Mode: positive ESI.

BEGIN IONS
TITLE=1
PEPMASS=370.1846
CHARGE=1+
353.1583 50 C18H25O7+ loss of NH3
353.1207 17
352.1163 15
335.1845 25
335.1472 100 C18H23O6+ loss of H2O + NH3
335.1104 23
321.1319 28 C17H21O6+ loss of CH7NO
317.1733 25
317.1367 48 C18H21O5+ loss of 2 H2O + NH3
307.1524 36 C17H23O5+ loss of CH5NO2
303.1212 29 C17H19O5+ loss of CH9NO2
293.1366 24 C16H21O5+ loss of C2H7NO2
289.1420 43 C17H21O4+ loss of CH7NO3
275.1264 38 C16H19O4+ loss of C2H9NO3
271.1316 21 C17H19O3+ loss of CH9NO4
257.1166 25 C16H17O3+ loss of C2H11NO4
247.1321 18 C15H19O3+ loss of C3H9NO4
243.1374 18 C16H19O2+ loss of C2H9NO5
233.1166 17 C14H17O3+ loss of C4H11NO4
229.1220 30 C15H17O2+ loss of C3H11NO5
187.1110 16 C13H15O+ loss of C5H13NO6
117.0542 44 C5H9O3+
END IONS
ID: Likely formula C18H24O7 ([M+NH4]+, ion C18H28NO7+). Eluted at 5.6 min.

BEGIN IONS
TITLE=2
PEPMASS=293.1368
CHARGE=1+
293.1365 100 precursor
275.1263 62 C16H19O4+ loss of H2O
275.0902 51
261.1113 27 C15H17O4+ loss of CH4O
247.1319 43 C15H19O3+ loss of CH2O2
243.0642 25
233.1160 54 C14H17O3+ loss of C2H4O2
233.0795 37 C13H13O4+ loss of C3H8O
229.1215 34 C15H17O2+ loss of CH2O2 + H2O
219.1000 24 C13H15O3+ loss of C3H6O2
215.1054 44 C14H15O2+ loss of C2H6O3
215.0699 41 C13H11O3+ loss of C3H10O2
205.1215 27 C13H17O2+ loss of C3H4O3
201.1267 23 C14H17O+ loss of C2H4O4
201.0903 29 C13H13O2+ loss of C3H8O3
191.1057 25 C12H15O2+ loss of C4H6O3
187.1111 37 C13H15O+ loss of C3H6O4
187.0750 25 C12H11O2+ loss of C4H10O3
173.0955 37 C12H13O+ loss of C4H8O4
159.1161 24 C12H15+ loss of C4H6O5
159.0800 23 C11H11O+ loss of C5H10O4
145.1005 26 C11H13+ loss of C5H8O5
END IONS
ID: Composition C16H21O5+; not identified further. Eluted at 5.6 min.

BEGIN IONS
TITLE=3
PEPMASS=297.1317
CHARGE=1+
297.1311 60 precursor
279.1572 29
279.1213 76 C15H19O5+ loss of H2O
265.1058 48 C14H17O5+ loss of CH4O
261.1472 28
261.1109 39 C15H17O4+ loss of 2 H2O
251.1266 41 C14H19O4+ loss of CH2O2
247.0956 54 C14H15O4+ loss of CH6O2
237.1105 54 C13H17O4+ loss of C2H4O2
233.1162 49 C14H17O3+ loss of CH2O2 + H2O
219.1009 100 C13H15O3+ loss of C2H6O3
205.1213 42 C13H17O2+ loss of C2H4O4
205.0851 52 C12H13O3+ loss of C3H8O3
201.0901 44 C13H13O2+ loss of C2H8O4
191.1058 64 C12H15O2+ loss of C3H6O4
177.0901 64 C11H13O2+ loss of C4H8O4
173.0956 55 C12H13O+ loss of C3H8O5
163.0747 36 C10H11O2+ loss of C5H10O4
159.0798 42 C11H11O+ loss of C4H10O5
149.0954 37 C10H13O+ loss of C5H8O5
145.1006 31 C11H13+ loss of C4H8O6
135.0800 35 C9H11O+ loss of C6H10O5
END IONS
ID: Composition C15H21O6+; not identified further. Eluted at 5.4 min.

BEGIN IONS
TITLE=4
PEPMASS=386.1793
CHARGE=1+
369.1526 40 C18H25O8+ loss of NH3
351.1797 34
351.1422 100 C18H23O7+ loss of H2O + NH3
337.1268 31 C17H21O7+ loss of CH7NO
333.1682 35
333.1314 54 C18H21O6+ loss of 2 H2O + NH3
323.1476 30 C17H23O6+ loss of CH5NO2
319.1160 38 C17H19O6+ loss of CH9NO2
315.1571 18
309.1314 22 C16H21O6+ loss of C2H7NO2
305.1366 48 C17H21O5+ loss of CH7NO3
291.1212 43 C16H19O5+ loss of C2H9NO3
287.1263 23 C17H19O4+ loss of CH9NO4
277.1419 17 C16H21O4+ loss of C2H7NO4
273.1108 37 C16H17O4+ loss of C2H11NO4
263.1266 20 C15H19O4+ loss of C3H9NO4
259.1319 18 C16H19O3+ loss of C2H9NO5
259.0947 19 C15H15O4+ loss of C3H13NO4
245.1161 27 C15H17O3+ loss of C3H11NO5
231.1008 21
203.1053 20 C13H15O2+ loss of C5H13NO6
189.0903 19 C12H13O2+ loss of C6H15NO6
END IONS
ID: Likely formula C18H24O8 ([M+NH4]+, ion C18H28NO8+). Eluted at 5.4 min.

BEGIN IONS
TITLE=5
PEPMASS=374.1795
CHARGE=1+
357.1536 26 C17H25O8+ loss of NH3
339.1795 31
339.1423 100 C17H23O7+ loss of H2O + NH3
325.1267 45 C16H21O7+ loss of CH7NO
325.0899 24
321.1687 44
321.1317 63 C17H21O6+ loss of 2 H2O + NH3
311.1472 38 C16H23O6+ loss of CH5NO2
307.1161 66 C16H19O6+ loss of CH9NO2
307.0791 23
297.1315 25 C15H21O6+ loss of C2H7NO2
293.1364 50 C16H21O5+ loss of CH7NO3
289.1056 33 C16H17O5+ loss of CH11NO3
279.1213 56 C15H19O5+ loss of C2H9NO3
279.0856 25 C14H15O6+ loss of C3H13NO2
275.1264 30 C16H19O4+ loss of CH9NO4
265.1056 24 C14H17O5+ loss of C3H11NO3
261.1107 51 C15H17O4+ loss of C2H11NO4
247.0954 28 C14H15O4+ loss of C3H13NO4
233.1157 34 C14H17O3+ loss of C3H11NO5
219.1006 32
99.0437 25 C5H7O2+
END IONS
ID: Likely formula C17H24O8 ([M+NH4]+, ion C17H28NO8+). Eluted at 5.5 min.

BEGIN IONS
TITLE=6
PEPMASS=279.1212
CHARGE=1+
279.1206 100 precursor
261.1472 35
261.1105 56 C15H17O4+ loss of H2O
261.0746 29
247.1309 25
247.0950 30 C14H15O4+ loss of CH4O
247.0590 36
233.1162 54 C14H17O3+ loss of CH2O2
219.1362 25
219.1004 63 C13H15O3+ loss of C2H4O2
219.0650 48 C12H11O4+ loss of C3H8O
215.1060 33 C14H15O2+ loss of CH2O2 + H2O
205.1212 25 C13H17O2+ loss of C2H2O3
205.0843 27 C12H13O3+ loss of C3H6O2
201.0904 38 C13H13O2+ loss of C2H6O3
191.1059 37 C12H15O2+ loss of C3H4O3
187.1108 29 C13H15O+ loss of C2H4O4
177.0903 34 C11H13O2+ loss of C4H6O3
173.0955 50 C12H13O+ loss of C3H6O4
159.1164 25 C12H15+ loss of C3H4O5
159.0799 27 C11H11O+ loss of C4H8O4
145.1007 25 C11H13+ loss of C4H6O5
END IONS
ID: Composition C15H19O5+; not identified further. May be an in-source fragment of scan 3. Eluted at 5.5 min.

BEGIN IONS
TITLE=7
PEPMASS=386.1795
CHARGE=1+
369.1527 48 C18H25O8+ loss of NH3
351.1797 35
351.1423 100 C18H23O7+ loss of H2O + NH3
337.1264 28 C17H21O7+ loss of CH7NO
333.1684 40
333.1318 44 C18H21O6+ loss of 2 H2O + NH3
323.1476 37 C17H23O6+ loss of CH5NO2
319.1160 45 C17H19O6+ loss of CH9NO2
309.1318 27 C16H21O6+ loss of C2H7NO2
305.1367 48 C17H21O5+ loss of CH7NO3
291.1211 48 C16H19O5+ loss of C2H9NO3
287.1629 19
287.1263 26 C17H19O4+ loss of CH9NO4
277.1416 20 C16H21O4+ loss of C2H7NO4
273.1471 21 C17H21O3+ loss of CH7NO5
273.1107 40 C16H17O4+ loss of C2H11NO4
263.1265 22 C15H19O4+ loss of C3H9NO4
259.1315 20 C16H19O3+ loss of C2H9NO5
245.1164 32 C15H17O3+ loss of C3H11NO5
231.1010 25
203.1061 21 C13H15O2+ loss of C5H13NO6
189.0902 20 C12H13O2+ loss of C6H15NO6
END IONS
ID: Likely formula C18H24O8 ([M+NH4]+, ion C18H28NO8+). Eluted at 5.5 min.

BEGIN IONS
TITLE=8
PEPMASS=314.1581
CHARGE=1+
297.1676 15
297.1316 74 C15H21O6+ loss of NH3
279.1572 32
279.1214 100 C15H19O5+ loss of H2O + NH3
265.1057 33 C14H17O5+ loss of CH7NO
261.1473 17
261.1111 33 C15H17O4+ loss of 2 H2O + NH3
251.1270 48 C14H19O4+ loss of CH5NO2
247.0954 20 C14H15O4+ loss of CH9NO2
237.1114 32 C13H17O4+ loss of C2H7NO2
233.1526 14
233.1164 36 C14H17O3+ loss of CH7NO3
219.1010 45 C13H15O3+ loss of C2H9NO3
205.1214 25 C13H17O2+ loss of C2H7NO4
205.0854 15 C12H13O3+ loss of C3H11NO3
201.0902 18 C13H13O2+ loss of C2H11NO4
191.1059 25 C12H15O2+ loss of C3H9NO4
187.1111 13 C13H15O+ loss of C2H9NO5
177.0903 19 C11H13O2+ loss of C4H11NO4
175.1111 16 C12H15O+ loss of C3H9NO5
173.0957 20 C12H13O+ loss of C3H11NO5
145.1005 12 C11H13+ loss of C4H11NO6
END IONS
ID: Likely formula C15H20O6 ([M+NH4]+, ion C15H24NO6+). Eluted at 5.5 min.

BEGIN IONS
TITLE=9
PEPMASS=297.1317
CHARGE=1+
297.1314 86 precursor
279.1578 35
279.1214 62 C15H19O5+ loss of H2O
265.1061 54 C14H17O5+ loss of CH4O
261.1109 31 C15H17O4+ loss of 2 H2O
251.1264 41 C14H19O4+ loss of CH2O2
247.0954 59 C14H15O4+ loss of CH6O2
237.1107 57 C13H17O4+ loss of C2H4O2
233.1164 46 C14H17O3+ loss of CH2O2 + H2O
219.1008 100 C13H15O3+ loss of C2H6O3
205.1215 39 C13H17O2+ loss of C2H4O4
205.0850 48 C12H13O3+ loss of C3H8O3
201.0901 34 C13H13O2+ loss of C2H8O4
191.1060 67 C12H15O2+ loss of C3H6O4
191.0697 29 C11H11O3+ loss of C4H10O3
177.0904 56 C11H13O2+ loss of C4H8O4
173.0955 43 C12H13O+ loss of C3H8O5
163.0749 32 C10H11O2+ loss of C5H10O4
159.0800 46 C11H11O+ loss of C4H10O5
149.0957 36 C10H13O+ loss of C5H8O5
145.1007 34 C11H13+ loss of C4H8O6
109.0644 30 C7H9O+ loss of C8H12O5
END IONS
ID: Likely formula C15H20O6 ([M+H]+, ion C15H21O6+). Eluted at 5.6 min.

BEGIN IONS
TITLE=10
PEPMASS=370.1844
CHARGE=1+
353.1581 55 C18H25O7+ loss of NH3
353.1206 16
335.1842 25
335.1472 100 C18H23O6+ loss of H2O + NH3
335.1105 28
321.1318 22 C17H21O6+ loss of CH7NO
317.1730 20
317.1369 48 C18H21O5+ loss of 2 H2O + NH3
307.1523 37 C17H23O5+ loss of CH5NO2
303.1213 25 C17H19O5+ loss of CH9NO2
293.1370 22 C16H21O5+ loss of C2H7NO2
289.1421 44 C17H21O4+ loss of CH7NO3
275.1263 35 C16H19O4+ loss of C2H9NO3
275.0904 18 C15H15O5+ loss of C3H13NO2
271.1315 19 C17H19O3+ loss of CH9NO4
257.1162 28 C16H17O3+ loss of C2H11NO4
247.1323 19 C15H19O3+ loss of C3H9NO4
243.1362 16 C16H19O2+ loss of C2H9NO5
229.1217 26 C15H17O2+ loss of C3H11NO5
215.1063 18
187.1108 16 C13H15O+ loss of C5H13NO6
117.0542 24 C5H9O3+
END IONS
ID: Likely formula C18H24O7 ([M+NH4]+, ion C18H28NO7+). Eluted at 5.5 min.

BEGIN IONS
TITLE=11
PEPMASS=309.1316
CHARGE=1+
309.1304 20 precursor
291.1577 8
291.1219 14 C16H19O5+ loss of H2O
277.1065 9 C15H17O5+ loss of CH4O
273.1476 8
263.1267 10 C15H19O4+ loss of CH2O2
249.1110 11 C14H17O4+ loss of C2H4O2
245.1161 9 C15H17O3+ loss of CH2O2 + H2O
231.1363 7 C15H19O2+ loss of CH2O4
231.1004 15 C14H15O3+ loss of C2H6O3
231.0647 7 C13H11O4+ loss of C3H10O2
217.1209 8 C14H17O2+ loss of C2H4O4
217.0854 9 C13H13O3+ loss of C3H8O3
203.1056 15 C13H15O2+ loss of C3H6O4
203.0694 7 C12H11O3+ loss of C4H10O3
189.0901 10 C12H13O2+ loss of C4H8O4
175.1323 17
175.1111 7 C12H15O+ loss of C4H6O5
161.0956 10 C11H13O+ loss of C5H8O5
117.0905 100 C6H13O2+ loss of C10H8O4
109.0644 7 C7H9O+
99.0800 7 C6H11O+
END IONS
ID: Composition C16H21O6+; not identified further. Eluted at 5.4 min.

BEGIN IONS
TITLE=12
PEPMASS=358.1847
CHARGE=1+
341.1585 31 C17H25O7+ loss of NH3
341.1214 21
323.1475 100 C17H23O6+ loss of H2O + NH3
323.1107 30
309.1317 30 C16H21O6+ loss of CH7NO
309.0952 24
305.1729 21
305.1365 59 C17H21O5+ loss of 2 H2O + NH3
295.1524 26 C16H23O5+ loss of CH5NO2
295.1161 24 C15H19O6+ loss of C2H9NO
291.1211 38 C16H19O5+ loss of CH9NO2
291.0850 19
277.1421 37 C16H21O4+ loss of CH7NO3
273.1106 19 C16H17O4+ loss of CH11NO3
263.1266 46 C15H19O4+ loss of C2H9NO3
263.0906 23 C14H15O5+ loss of C3H13NO2
259.1315 20 C16H19O3+ loss of CH9NO4
249.1116 18 C14H17O4+ loss of C3H11NO3
245.1165 36 C15H17O3+ loss of C2H11NO4
231.1016 17 C14H15O3+ loss of C3H13NO4
217.1212 26 C14H17O2+ loss of C3H11NO5
203.1058 26
END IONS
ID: Likely formula C17H24O7 ([M+NH4]+, ion C17H28NO7+). Eluted at 5.6 min.

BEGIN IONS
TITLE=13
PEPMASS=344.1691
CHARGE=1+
327.1423 57 C16H23O7+ loss of NH3
309.1678 36
309.1315 100 C16H21O6+ loss of H2O + NH3
295.1161 57 C15H19O6+ loss of CH7NO
291.1575 34
291.1212 43 C16H19O5+ loss of 2 H2O + NH3
281.1371 44 C15H21O5+ loss of CH5NO2
277.1057 57 C15H17O5+ loss of CH9NO2
267.1215 39 C14H19O5+ loss of C2H7NO2
263.1267 38 C15H19O4+ loss of CH7NO3
259.0954 25 C15H15O4+ loss of CH11NO3
249.1113 54 C14H17O4+ loss of C2H9NO3
235.1314 19 C14H19O3+ loss of C2H7NO4
235.0956 23 C13H15O4+ loss of C3H11NO3
231.1009 43 C14H15O3+ loss of C2H11NO4
221.1162 32 C13H17O3+ loss of C3H9NO4
217.1212 23 C14H17O2+ loss of C2H9NO5
217.0854 19 C13H13O3+ loss of C3H13NO4
207.1007 28 C12H15O3+ loss of C4H11NO4
203.1058 34 C13H15O2+ loss of C3H11NO5
189.0903 31 C12H13O2+ loss of C4H13NO5
161.0953 25 C11H13O+ loss of C5H13NO6
END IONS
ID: Likely formula C16H22O7 ([M+NH4]+, ion C16H26NO7+). Eluted at 5.6 min.

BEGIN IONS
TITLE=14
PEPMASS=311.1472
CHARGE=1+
311.1461 57 precursor
293.1369 86 C16H21O5+ loss of H2O
279.1213 30 C15H19O5+ loss of CH4O
275.1265 53 C16H19O4+ loss of 2 H2O
265.1412 36
261.1110 39 C15H17O4+ loss of CH6O2
251.1267 39 C14H19O4+ loss of C2H4O2
247.1319 55 C15H19O3+ loss of CH2O2 + H2O
233.1164 100 C14H17O3+ loss of C2H6O3
233.0805 38 C13H13O4+ loss of C3H10O2
219.1005 38 C13H15O3+ loss of C3H8O3
219.0645 33
215.1060 47 C14H15O2+ loss of C2H8O4
205.1215 47 C13H17O2+ loss of C3H6O4
205.0853 32 C12H13O3+ loss of C4H10O3
191.1057 50 C12H15O2+ loss of C4H8O4
191.0697 33 C11H11O3+ loss of C5H12O3
187.1109 38 C13H15O+ loss of C3H8O5
177.0905 38 C11H13O2+ loss of C5H10O4
173.0954 43 C12H13O+ loss of C4H10O5
163.0746 33 C10H11O2+ loss of C6H12O4
127.0748 32 C7H11O2+ loss of C9H12O4
END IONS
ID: Composition C16H23O6+; not identified further. Eluted at 5.4 min.

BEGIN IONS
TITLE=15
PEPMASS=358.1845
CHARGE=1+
341.1580 40 C17H25O7+ loss of NH3
341.1211 25
323.1472 100 C17H23O6+ loss of H2O + NH3
323.1105 38
309.1315 35 C16H21O6+ loss of CH7NO
309.0948 31
305.1727 21
305.1364 65 C17H21O5+ loss of 2 H2O + NH3
295.1523 24 C16H23O5+ loss of CH5NO2
295.1157 20 C15H19O6+ loss of C2H9NO
291.1209 39 C16H19O5+ loss of CH9NO2
291.0848 20
277.1419 46 C16H21O4+ loss of CH7NO3
277.1059 20 C15H17O5+ loss of C2H11NO2
273.1105 24 C16H17O4+ loss of CH11NO3
263.1263 41 C15H19O4+ loss of C2H9NO3
263.0902 27 C14H15O5+ loss of C3H13NO2
259.1315 30 C16H19O3+ loss of CH9NO4
245.1160 40 C15H17O3+ loss of C2H11NO4
217.1217 26 C14H17O2+ loss of C3H11NO5
203.1059 24
189.0902 21 C12H13O2+ loss of C5H15NO5
END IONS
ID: Likely formula C17H24O7 ([M+NH4]+, ion C17H28NO7+). Likely class: Prenol lipids. Eluted at 5.5 min.

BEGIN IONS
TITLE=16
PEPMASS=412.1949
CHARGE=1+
395.1698 37
377.1967 21
377.1580 100 C20H25O7+ loss of H2O + NH3
377.1199 28
363.1428 25 C19H23O7+ loss of CH7NO
359.1852 27
359.1469 51 C20H23O6+ loss of 2 H2O + NH3
349.1641 37 C19H25O6+ loss of CH5NO2
349.1261 17 C18H21O7+ loss of C2H9NO
345.1324 31 C19H21O6+ loss of CH9NO2
341.1741 18
331.1524 42 C19H23O5+ loss of CH7NO3
317.1370 40 C18H21O5+ loss of C2H9NO3
313.1417 27 C19H21O4+ loss of CH9NO4
303.1578 17 C18H23O4+ loss of C2H7NO4
299.1262 33 C18H19O4+ loss of C2H11NO4
289.1421 24 C17H21O4+ loss of C3H9NO4
285.1470 22 C18H21O3+ loss of C2H9NO5
285.1105 18 C17H17O4+ loss of C3H13NO4
271.1313 22 C17H19O3+ loss of C3H11NO5
257.1168 19
229.1220 17 C15H17O2+ loss of C5H13NO6
END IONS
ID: Likely formula C20H26O8 ([M+NH4]+, ion C20H30NO8+). Eluted at 5.6 min.

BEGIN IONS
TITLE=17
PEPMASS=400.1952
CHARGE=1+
383.1713 37
365.1961 24
365.1583 100 C19H25O7+ loss of H2O + NH3
365.1206 39
351.1431 27 C18H23O7+ loss of CH7NO
347.1849 24
347.1476 70 C19H23O6+ loss of 2 H2O + NH3
337.1630 28 C18H25O6+ loss of CH5NO2
337.1261 23 C17H21O7+ loss of C2H9NO
333.1318 38 C18H21O6+ loss of CH9NO2
329.1366 26 C19H21O5+ loss of H9NO3
319.1528 46 C18H23O5+ loss of CH7NO3
319.1159 27 C17H19O6+ loss of C2H11NO2
315.1210 21 C18H19O5+ loss of CH11NO3
305.1367 37 C17H21O5+ loss of C2H9NO3
305.1003 30 C16H17O6+ loss of C3H13NO2
301.1421 30 C18H21O4+ loss of CH9NO4
291.1214 25 C16H19O5+ loss of C3H11NO3
287.1263 43 C17H19O4+ loss of C2H11NO4
273.1465 21 C17H21O3+ loss of C2H9NO5
259.1317 32 C16H19O3+ loss of C3H11NO5
203.1060 21 C13H15O2+ loss of C6H15NO6
END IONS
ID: Likely formula C19H26O8 ([M+NH4]+, ion C19H30NO8+). Eluted at 5.5 min.

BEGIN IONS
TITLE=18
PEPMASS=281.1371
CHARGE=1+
281.1367 100 precursor
263.1266 94 C15H19O4+ loss of H2O
249.1105 33 C14H17O4+ loss of CH4O
249.0742 27
245.1164 44 C15H17O3+ loss of 2 H2O
235.1318 56 C14H19O3+ loss of CH2O2
235.0956 25 C13H15O4+ loss of C2H6O
221.1161 60 C13H17O3+ loss of C2H4O2
221.0806 42 C12H13O4+ loss of C3H8O
217.1218 58 C14H17O2+ loss of CH2O2 + H2O
207.1009 30 C12H15O3+ loss of C3H6O2
203.1057 63 C13H15O2+ loss of C2H6O3
203.0696 39 C12H11O3+ loss of C3H10O2
193.1214 24 C12H17O2+ loss of C3H4O3
189.1268 31 C13H17O+ loss of C2H4O4
189.0901 39 C12H13O2+ loss of C3H8O3
175.1110 60 C12H15O+ loss of C3H6O4
175.0748 39 C11H11O2+ loss of C4H10O3
161.0955 52 C11H13O+ loss of C4H8O4
157.1007 27 C12H13+ loss of C3H8O5
133.1006 32 C10H13+ loss of C5H8O5
119.0850 31 C9H11+ loss of C6H10O5
END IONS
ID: Composition C15H21O5+; not identified further. Eluted at 5.4 min.

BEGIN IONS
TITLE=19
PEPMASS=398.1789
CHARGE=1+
381.1987 18
381.1512 49
363.1800 59
363.1422 100 C19H23O7+ loss of H2O + NH3
349.1272 26 C18H21O7+ loss of CH7NO
345.1690 39
345.1319 47 C19H21O6+ loss of 2 H2O + NH3
335.1472 36 C18H23O6+ loss of CH5NO2
331.1162 24 C18H19O6+ loss of CH9NO2
327.1572 21
321.1317 24 C17H21O6+ loss of C2H7NO2
317.1737 25
317.1368 48 C18H21O5+ loss of CH7NO3
303.1211 41 C17H19O5+ loss of C2H9NO3
299.1631 19
299.1267 21 C18H19O4+ loss of CH9NO4
289.1419 23 C17H21O4+ loss of C2H7NO4
285.1109 23 C17H17O4+ loss of C2H11NO4
271.1320 20 C17H19O3+ loss of C2H9NO5
257.1156 27 C16H17O3+ loss of C3H11NO5
243.1005 18
229.1216 20 C15H17O2+ loss of C4H11NO6
END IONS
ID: Likely formula C19H24O8 ([M+NH4]+, ion C19H28NO8+). Eluted at 5.4 min.

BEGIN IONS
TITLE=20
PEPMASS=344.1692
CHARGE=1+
327.1419 56 C16H23O7+ loss of NH3
309.1679 34
309.1315 100 C16H21O6+ loss of H2O + NH3
295.1162 47 C15H19O6+ loss of CH7NO
291.1577 29
291.1213 39 C16H19O5+ loss of 2 H2O + NH3
281.1371 44 C15H21O5+ loss of CH5NO2
277.1057 48 C15H17O5+ loss of CH9NO2
267.1215 32 C14H19O5+ loss of C2H7NO2
263.1267 45 C15H19O4+ loss of CH7NO3
259.0952 19 C15H15O4+ loss of CH11NO3
249.1113 62 C14H17O4+ loss of C2H9NO3
245.1163 17 C15H17O3+ loss of CH9NO4
235.1317 18 C14H19O3+ loss of C2H7NO4
235.0958 22 C13H15O4+ loss of C3H11NO3
231.1006 40 C14H15O3+ loss of C2H11NO4
221.1164 26 C13H17O3+ loss of C3H9NO4
217.1213 17 C14H17O2+ loss of C2H9NO5
207.1007 24 C12H15O3+ loss of C4H11NO4
203.1060 35 C13H15O2+ loss of C3H11NO5
189.0901 25 C12H13O2+ loss of C4H13NO5
161.0952 20 C11H13O+ loss of C5H13NO6
END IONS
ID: Likely formula C16H22O7 ([M+NH4]+, ion C16H26NO7+). Eluted at 5.4 min.

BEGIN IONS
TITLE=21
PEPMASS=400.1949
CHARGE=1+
383.1730 30
365.1584 100 C19H25O7+ loss of H2O + NH3
365.1203 39
351.1436 22 C18H23O7+ loss of CH7NO
347.1848 27
347.1477 61 C19H23O6+ loss of 2 H2O + NH3
337.1633 23 C18H25O6+ loss of CH5NO2
337.1260 22 C17H21O7+ loss of C2H9NO
333.1318 32 C18H21O6+ loss of CH9NO2
329.1369 20 C19H21O5+ loss of H9NO3
319.1527 40 C18H23O5+ loss of CH7NO3
319.1163 20 C17H19O6+ loss of C2H11NO2
315.1205 19 C18H19O5+ loss of CH11NO3
305.1368 39 C17H21O5+ loss of C2H9NO3
305.1004 22 C16H17O6+ loss of C3H13NO2
301.1416 29 C18H21O4+ loss of CH9NO4
287.1263 34 C17H19O4+ loss of C2H11NO4
277.1425 19 C16H21O4+ loss of C3H9NO4
273.1471 23 C17H21O3+ loss of C2H9NO5
259.1316 29 C16H19O3+ loss of C3H11NO5
245.1167 20
241.1214 22 C16H17O2+ loss of C3H13NO6
END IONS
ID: Likely formula C19H26O8 ([M+NH4]+, ion C19H30NO8+). Eluted at 5.4 min.

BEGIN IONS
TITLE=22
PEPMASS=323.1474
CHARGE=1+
323.1462 100 precursor
305.1735 22
305.1365 64 C17H21O5+ loss of H2O
305.1004 25
291.1229 23
287.1262 33 C17H19O4+ loss of 2 H2O
277.1420 31 C16H21O4+ loss of CH2O2
263.1269 35 C15H19O4+ loss of C2H4O2
259.1320 32 C16H19O3+ loss of CH2O2 + H2O
245.1160 48 C15H17O3+ loss of C2H6O3
245.0797 25 C14H13O4+ loss of C3H10O2
234.1844 23
231.1000 29 C14H15O3+ loss of C3H8O3
227.1059 23 C15H15O2+ loss of C2H8O4
217.1215 37 C14H17O2+ loss of C3H6O4
203.1059 32 C13H15O2+ loss of C4H8O4
203.0687 23 C12H11O3+ loss of C5H12O3
199.1109 24 C14H15O+ loss of C3H8O5
189.0901 26 C12H13O2+ loss of C5H10O4
185.0950 23 C13H13O+ loss of C4H10O5
175.1112 23 C12H15O+ loss of C5H8O5
157.1006 26 C12H13+ loss of C5H10O6
END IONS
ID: Composition C17H23O6+; not identified further. Eluted at 5.4 min.

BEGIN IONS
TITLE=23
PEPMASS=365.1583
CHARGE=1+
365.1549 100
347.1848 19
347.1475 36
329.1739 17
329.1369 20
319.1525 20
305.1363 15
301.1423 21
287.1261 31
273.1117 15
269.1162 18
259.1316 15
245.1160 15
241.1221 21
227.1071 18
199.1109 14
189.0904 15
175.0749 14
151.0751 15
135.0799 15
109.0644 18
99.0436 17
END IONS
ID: No annotation. Eluted at 5.5 min.

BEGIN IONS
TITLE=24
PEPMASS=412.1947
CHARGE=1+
395.1703 56
377.1962 26
377.1578 100 C20H25O7+ loss of H2O + NH3
377.1200 24
363.1425 27 C19H23O7+ loss of CH7NO
359.1850 27
359.1474 71 C20H23O6+ loss of 2 H2O + NH3
349.1635 33 C19H25O6+ loss of CH5NO2
345.1322 31 C19H21O6+ loss of CH9NO2
341.1718 21
341.1360 24 C20H21O5+ loss of H9NO3
335.1470 22 C18H23O6+ loss of C2H7NO2
331.1527 53 C19H23O5+ loss of CH7NO3
317.1371 47 C18H21O5+ loss of C2H9NO3
317.1004 23 C17H17O6+ loss of C3H13NO2
313.1416 31 C19H21O4+ loss of CH9NO4
303.1212 22 C17H19O5+ loss of C3H11NO3
299.1263 38 C18H19O4+ loss of C2H11NO4
289.1421 22 C17H21O4+ loss of C3H9NO4
285.1465 21 C18H21O3+ loss of C2H9NO5
271.1317 32 C17H19O3+ loss of C3H11NO5
257.1159 25
END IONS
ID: Likely formula C20H26O8 ([M+NH4]+, ion C20H30NO8+). Eluted at 5.5 min.

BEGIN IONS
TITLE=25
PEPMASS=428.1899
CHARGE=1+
411.1622 29 C20H27O9+ loss of NH3
393.1919 42
393.1524 100 C20H25O8+ loss of H2O + NH3
379.1371 35 C19H23O8+ loss of CH7NO
375.1801 44
375.1413 60 C20H23O7+ loss of 2 H2O + NH3
365.1580 43 C19H25O7+ loss of CH5NO2
361.1270 38 C19H21O7+ loss of CH9NO2
357.1689 28
347.1845 34
347.1474 56 C19H23O6+ loss of CH7NO3
333.1320 49 C18H21O6+ loss of C2H9NO3
329.1736 26
329.1361 32 C19H21O5+ loss of CH9NO4
315.1577 29 C19H23O4+ loss of CH7NO5
315.1210 39 C18H19O5+ loss of C2H11NO4
301.1422 24 C18H21O4+ loss of C2H9NO5
287.1260 31 C17H19O4+ loss of C3H11NO5
269.1165 25 C17H17O3+ loss of C3H13NO6
151.0746 26 C9H11O2+
109.0642 23 C7H9O+
89.0595 28 C4H9O2+
END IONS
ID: Likely formula C20H26O9 ([M+NH4]+, ion C20H30NO9+). Eluted at 5.6 min.

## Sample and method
Source given for the study: environmental samples
Instrument: Q Exactive
Sample metadata: method: C18 reverse phase, positive mode, Q Exactive; material: soil dissolved organic matter; extract: solid phase extraction (PPL), methanol
Data set: Soil DOM
